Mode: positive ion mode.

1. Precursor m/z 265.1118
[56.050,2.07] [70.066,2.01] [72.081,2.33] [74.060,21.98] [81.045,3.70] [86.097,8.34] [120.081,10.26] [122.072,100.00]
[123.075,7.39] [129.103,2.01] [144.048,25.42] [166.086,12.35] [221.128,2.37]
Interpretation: Composition C12H17N4OS+; not identified further. Class: Diazines. (p = 1.00). Retention 1.0 min.
Peak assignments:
m/z 144.048 C6H10NOS+
m/z 122.072 C6H8N3+
m/z 120.081 C8H10N+
m/z 86.097 C5H12N+
m/z 74.060 C3H8NO+

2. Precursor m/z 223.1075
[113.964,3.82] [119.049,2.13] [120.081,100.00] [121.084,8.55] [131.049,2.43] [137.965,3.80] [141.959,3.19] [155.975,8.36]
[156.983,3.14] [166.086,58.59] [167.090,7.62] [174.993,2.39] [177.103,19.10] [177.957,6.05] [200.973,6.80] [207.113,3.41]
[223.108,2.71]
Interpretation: Glycyl-L-phenylalanine, C11H14N2O3, [M+H]+, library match (level 2). SMILES NCC(=O)NC(Cc1ccccc1)C(=O)O. (Organic acids and derivatives > Carboxylic acids and derivatives). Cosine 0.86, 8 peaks. Retention 1.0 min.
Peak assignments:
m/z 223.108 C11H15N2O3+ (precursor)
m/z 177.103 C10H13N2O+
m/z 166.086 C9H12NO2+ from *NC(Cc1ccccc1)C(=O)O
m/z 131.049 C9H7O+
m/z 120.081 C8H10N+ phenylalanine immonium
m/z 119.049 C8H7O+

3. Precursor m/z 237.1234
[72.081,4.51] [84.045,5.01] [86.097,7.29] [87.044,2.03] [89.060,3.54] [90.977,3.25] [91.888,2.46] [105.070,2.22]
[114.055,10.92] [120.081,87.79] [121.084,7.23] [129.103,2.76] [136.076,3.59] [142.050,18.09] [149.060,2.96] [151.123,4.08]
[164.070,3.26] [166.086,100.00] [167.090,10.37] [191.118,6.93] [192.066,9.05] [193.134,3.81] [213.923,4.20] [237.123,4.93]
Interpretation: Composition C12H17N2O3+; not identified further. Class: Carboxylic acids and derivatives. (p = 1.00). Retention 1.1 min.
Structure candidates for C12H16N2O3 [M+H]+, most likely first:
Ala-phe, CC(N)C(=O)NC(Cc1ccccc1)C(=O)O, p=29%
2-(ethylcarbamoylamino)-3-phenylpropanoic acid, CCNC(=O)NC(Cc1ccccc1)C(=O)O, p=8%
beta-Ala-Phe, NCCC(=O)NC(Cc1ccccc1)C(=O)O, p=3%
other, p=60%
Peak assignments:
m/z 237.123 C12H17N2O3+ (precursor)
m/z 192.066 C10H10NO3+
m/z 191.118 C11H15N2O+
m/z 166.086 C9H12NO2+
m/z 151.123 C9H15N2+
m/z 142.050 C6H8NO3+
m/z 120.081 C8H10N+
m/z 114.055 C5H8NO2+
m/z 86.097 C5H12N+
m/z 84.045 C4H6NO+
m/z 72.081 C4H10N+

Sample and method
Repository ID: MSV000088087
